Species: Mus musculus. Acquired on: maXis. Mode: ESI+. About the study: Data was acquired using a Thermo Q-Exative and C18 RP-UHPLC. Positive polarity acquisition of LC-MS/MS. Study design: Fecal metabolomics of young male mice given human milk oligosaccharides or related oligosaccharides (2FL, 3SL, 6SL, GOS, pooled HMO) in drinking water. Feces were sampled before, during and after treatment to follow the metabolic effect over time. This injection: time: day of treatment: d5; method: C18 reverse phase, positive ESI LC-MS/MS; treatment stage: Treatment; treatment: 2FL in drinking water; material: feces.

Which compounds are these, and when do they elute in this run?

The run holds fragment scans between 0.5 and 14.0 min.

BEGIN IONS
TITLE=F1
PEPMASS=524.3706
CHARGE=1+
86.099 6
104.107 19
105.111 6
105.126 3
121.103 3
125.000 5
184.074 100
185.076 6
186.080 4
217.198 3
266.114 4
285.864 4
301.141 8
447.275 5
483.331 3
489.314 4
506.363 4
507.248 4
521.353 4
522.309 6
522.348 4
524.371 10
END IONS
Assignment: lysophosphatidylcholine; LPC 18:0; C26H54NO7P; [M+H]+. Branching and the place of the chain on the backbone are not determined. tR 7.2 min.
Annotated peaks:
524.371 precursor
506.363 C26H53NO6P+ (H2O lost)
301.141 C11H26O7P+
184.074 C5H15NO4P+
125.000 C2H6O4P+
104.107 C5H14NO+

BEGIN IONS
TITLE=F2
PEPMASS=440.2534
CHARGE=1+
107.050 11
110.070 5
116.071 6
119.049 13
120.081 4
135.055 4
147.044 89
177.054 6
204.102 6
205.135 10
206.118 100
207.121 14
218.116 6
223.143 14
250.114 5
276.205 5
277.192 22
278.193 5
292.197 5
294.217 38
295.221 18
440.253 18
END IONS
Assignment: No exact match. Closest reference: Dicoumaroyl Spermidine, O=C(C=Cc1ccc(O)cc1)NCCCCNCCCNC(=O)C=Cc1ccc(O)cc1 ([M+H]+ 438.2387), shifted by +2.0157 (+H2). Likely C25H33N3O4, observed as [M+H]+. The scaffold is a hypothesis. tR 3.2 min.
Annotated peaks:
440.253 precursor
294.217 C16H28N3O2+ (C9H6O2 lost)
277.192 C16H25N2O2+ (C9H9NO2 lost)
223.143 C12H19N2O2+
206.118 C12H16NO2+
205.135 C12H17N2O+
204.102 C12H14NO2+
147.044 C9H7O2+
119.049 C8H7O+

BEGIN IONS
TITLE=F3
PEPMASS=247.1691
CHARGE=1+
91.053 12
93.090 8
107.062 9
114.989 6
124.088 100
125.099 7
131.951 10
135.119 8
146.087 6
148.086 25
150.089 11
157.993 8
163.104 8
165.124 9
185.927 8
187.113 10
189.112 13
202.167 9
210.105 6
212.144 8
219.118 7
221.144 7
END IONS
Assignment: Ion formula C16H23O2+; adduct and structure open. Confidence 0.91. tR 8.7 min.
Annotated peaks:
187.113 C13H15O+ (C3H8O lost)

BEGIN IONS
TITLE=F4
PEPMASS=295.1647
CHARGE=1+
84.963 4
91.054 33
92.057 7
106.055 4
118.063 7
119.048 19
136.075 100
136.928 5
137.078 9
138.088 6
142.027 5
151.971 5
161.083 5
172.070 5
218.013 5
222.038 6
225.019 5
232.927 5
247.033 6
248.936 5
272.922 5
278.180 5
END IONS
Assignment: Ion C15H23N2O4+, likely [M+H]+ of C15H22N2O4; structure open. Class: Carboxylic acids and derivatives. Confidence 0.93. tR 2.1 min.
Annotated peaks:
136.075 C8H10NO+ (C7H13NO3 lost)
119.048 C8H7O+ (C7H16N2O3 lost)
91.054 C7H7+

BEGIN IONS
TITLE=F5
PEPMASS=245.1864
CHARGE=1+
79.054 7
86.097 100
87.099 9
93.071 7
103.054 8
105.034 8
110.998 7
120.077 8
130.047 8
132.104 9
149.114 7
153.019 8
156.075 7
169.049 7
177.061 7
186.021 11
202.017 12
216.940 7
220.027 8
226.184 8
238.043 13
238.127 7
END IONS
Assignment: Ion formula C12H25N2O3+; adduct and structure open. Class: Carboxylic acids and derivatives. Confidence 0.92. tR 2.6 min.
Chance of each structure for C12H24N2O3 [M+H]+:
Leucylleucine, CC(C)CC(N)C(=O)NC(CC(C)C)C(=O)O 0.10
H-Leu-Ile-OH, CCC(C)C(NC(=O)C(N)CC(C)C)C(=O)O 0.05
other 0.85
Annotated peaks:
105.034 C7H5O+ (C5H20N2O2 lost)
103.054 C8H7+ (C4H18N2O3 lost)
86.097 C5H12N+ (C7H13NO3 lost)
79.054 C6H7+ (C6H18N2O3 lost)

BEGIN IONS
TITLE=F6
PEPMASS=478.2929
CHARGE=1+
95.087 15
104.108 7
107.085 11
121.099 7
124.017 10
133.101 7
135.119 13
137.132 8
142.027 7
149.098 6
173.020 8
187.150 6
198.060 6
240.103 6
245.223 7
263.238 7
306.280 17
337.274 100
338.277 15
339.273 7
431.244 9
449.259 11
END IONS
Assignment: Ion formula C23H45NO7P+; adduct and structure open. Class: Glycerophospholipids. Confidence 0.98. tR 6.3 min.
Annotated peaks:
337.274 C21H37O3+ (C2H8NO4P lost)
306.280 C20H36NO+ (C3H9O6P lost)
263.238 C18H31O+
240.103 C15H14NO2+
173.020 C3H10O6P+
137.132 C10H17+
133.101 C10H13+
107.085 C8H11+
104.108 C5H14NO+

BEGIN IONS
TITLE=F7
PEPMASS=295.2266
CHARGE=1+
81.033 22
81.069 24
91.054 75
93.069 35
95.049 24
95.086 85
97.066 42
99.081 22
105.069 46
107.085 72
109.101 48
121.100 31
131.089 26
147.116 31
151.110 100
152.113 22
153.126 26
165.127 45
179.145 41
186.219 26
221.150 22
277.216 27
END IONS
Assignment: Ion formula C18H31O3+; adduct and structure open. Confidence 1.00. tR 6.8 min.
Annotated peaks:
277.216 C18H29O2+ (H2O lost)
165.127 C11H17O+ (C7H14O2 lost)
153.126 C10H17O+ (C8H14O2 lost)
151.110 C10H15O+ (C8H16O2 lost)
147.116 C11H15+ (C7H16O3 lost)
121.100 C9H13+ (C9H18O3 lost)
109.101 C8H13+ (C10H18O3 lost)
107.085 C8H11+ (C10H20O3 lost)
105.069 C8H9+ (C10H22O3 lost)
99.081 C6H11O+ (C12H20O2 lost)
97.066 C6H9O+ (C12H22O2 lost)
95.086 C7H11+
95.049 C6H7O+
93.069 C7H9+
91.054 C7H7+
81.069 C6H9+
81.033 C5H5O+

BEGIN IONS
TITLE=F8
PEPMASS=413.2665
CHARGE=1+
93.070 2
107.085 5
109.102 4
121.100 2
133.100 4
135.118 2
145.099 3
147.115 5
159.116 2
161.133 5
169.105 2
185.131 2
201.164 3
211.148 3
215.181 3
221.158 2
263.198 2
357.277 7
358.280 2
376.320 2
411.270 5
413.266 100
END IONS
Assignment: Ion formula C24H38NaO4+; adduct and structure open. Class: Steroids and steroid derivatives. Confidence 0.91. tR 5.5 min.
Annotated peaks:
413.266 precursor
211.148 C16H19+
201.164 C15H21+
161.133 C12H17+
159.116 C12H15+
135.118 C10H15+
133.100 C10H13+
109.102 C8H13+
107.085 C8H11+
93.070 C7H9+

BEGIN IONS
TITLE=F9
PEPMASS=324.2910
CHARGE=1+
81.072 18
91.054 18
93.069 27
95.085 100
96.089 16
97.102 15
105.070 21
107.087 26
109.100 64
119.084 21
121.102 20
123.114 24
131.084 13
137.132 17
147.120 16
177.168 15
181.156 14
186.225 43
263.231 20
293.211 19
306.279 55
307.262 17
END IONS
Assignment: Ion formula C20H38NO2+; adduct and structure open. Confidence 0.98. tR 7.2 min.
Annotated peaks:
307.262 C20H35O2+ (NH3 lost)
306.279 C20H36NO+ (H2O lost)
137.132 C10H17+ (C10H21NO2 lost)
121.102 C9H13+
109.100 C8H13+
107.087 C8H11+
105.070 C8H9+
97.102 C7H13+
95.085 C7H11+
93.069 C7H9+
91.054 C7H7+

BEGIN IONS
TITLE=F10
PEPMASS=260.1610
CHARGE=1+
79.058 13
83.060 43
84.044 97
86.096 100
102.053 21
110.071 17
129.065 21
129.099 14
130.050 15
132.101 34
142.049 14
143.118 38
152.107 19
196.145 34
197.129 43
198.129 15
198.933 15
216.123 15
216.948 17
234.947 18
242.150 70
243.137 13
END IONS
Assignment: Ion C11H22N3O4+, likely [M+H]+ of C11H21N3O4; structure open. Class: Carboxylic acids and derivatives. Confidence 0.93. tR 0.6 min.
Chance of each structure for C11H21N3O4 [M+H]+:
Gln-Leu, CC(C)CC(NC(=O)C(N)CCC(N)=O)C(=O)O 0.54
Gln-Ile, CCC(C)C(NC(=O)C(N)CCC(N)=O)C(=O)O 0.05
other 0.41
Annotated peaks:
242.150 C11H20N3O3+ (H2O lost)
216.123 C10H18NO4+ (CH4N2 lost)
197.129 C10H17N2O2+ (CH5NO2 lost)
196.145 C10H18N3O+ (CH2O2 + H2O lost)
152.107 C9H14NO+ (C2H8N2O3 lost)
143.118 C7H15N2O+ (C4H7NO3 lost)
142.049 C6H8NO3+ (C5H14N2O lost)
132.101 C6H14NO2+ (C5H8N2O2 lost)
130.050 C5H8NO3+ (C6H14N2O lost)
129.065 C5H9N2O2+ (C6H13NO2 lost)
110.071 C5H8N3+ (C6H14O4 lost)
86.096 C5H12N+ (C6H10N2O4 lost)
84.044 C4H6NO+ (C7H16N2O3 lost)
83.060 C4H7N2+ (C7H15NO4 lost)

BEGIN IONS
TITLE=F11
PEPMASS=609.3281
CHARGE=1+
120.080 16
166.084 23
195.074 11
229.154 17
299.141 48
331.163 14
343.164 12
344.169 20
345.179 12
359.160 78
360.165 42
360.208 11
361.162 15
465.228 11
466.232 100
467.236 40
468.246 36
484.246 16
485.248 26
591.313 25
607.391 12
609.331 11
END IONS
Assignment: Ion C33H45N4O7+, likely [M+H]+ of C33H44N4O7; structure open. Class: Tetrapyrroles and derivatives. Confidence 0.91. tR 4.0 min.
Annotated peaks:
609.331 precursor
591.313 C33H43N4O6+ (H2O lost)
468.246 C26H34N3O5+ (C7H11NO2 lost)
466.232 C26H32N3O5+ (C7H13NO2 lost)
465.228 C28H33O6+ (C5H12N4O lost)
360.208 C23H26N3O+
359.160 C19H23N2O5+
344.169 C16H26NO7+
229.154 C11H21N2O3+
120.080 C8H10N+

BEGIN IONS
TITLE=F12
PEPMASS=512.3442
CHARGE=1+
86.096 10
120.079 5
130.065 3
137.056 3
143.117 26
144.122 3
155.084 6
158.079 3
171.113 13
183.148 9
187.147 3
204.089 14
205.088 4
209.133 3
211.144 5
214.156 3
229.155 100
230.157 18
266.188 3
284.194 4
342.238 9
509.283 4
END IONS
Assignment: Ion C25H46N5O6+, likely [M+H]+ of C25H45N5O6; structure open. Class: Polypeptides. Confidence 0.91. tR 4.0 min.
Annotated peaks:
342.238 C17H32N3O4+ (C8H14N2O2 lost)
229.155 C11H21N2O3+
211.144 C11H19N2O2+
204.089 C9H10N5O+
183.148 C10H19N2O+
171.113 C8H15N2O2+
143.117 C7H15N2O+
86.096 C5H12N+

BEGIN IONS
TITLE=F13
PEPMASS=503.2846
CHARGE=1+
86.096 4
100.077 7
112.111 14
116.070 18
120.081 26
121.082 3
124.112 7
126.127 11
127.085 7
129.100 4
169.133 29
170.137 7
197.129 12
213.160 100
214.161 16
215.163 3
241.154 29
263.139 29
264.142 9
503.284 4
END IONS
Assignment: Ion formula C26H39N4O6+; adduct and structure open. Confidence 0.96. tR 4.0 min.
Annotated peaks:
503.284 precursor
263.139 C14H19N2O3+
241.154 C12H21N2O3+
213.160 C11H21N2O2+
197.129 C10H17N2O2+
169.133 C9H17N2O+
127.085 C6H11N2O+
126.127 C8H16N+
124.112 C8H14N+
120.081 C8H10N+
116.070 C5H10NO2+
112.111 C7H14N+
100.077 C5H10NO+

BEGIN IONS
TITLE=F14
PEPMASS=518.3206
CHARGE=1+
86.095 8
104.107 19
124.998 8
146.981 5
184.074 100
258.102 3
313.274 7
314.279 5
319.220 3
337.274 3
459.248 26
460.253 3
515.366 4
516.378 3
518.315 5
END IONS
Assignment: Ion formula C24H50NNaO7P+; adduct and structure open. Class: Glycerophospholipids. Confidence 1.00. tR 6.6 min.
Annotated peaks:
459.248 C21H41NaO7P+ (C3H9N lost)
313.274 C19H37O3+
146.981 C2H5NaO4P+
104.107 C5H14NO+
86.095 C5H12N+
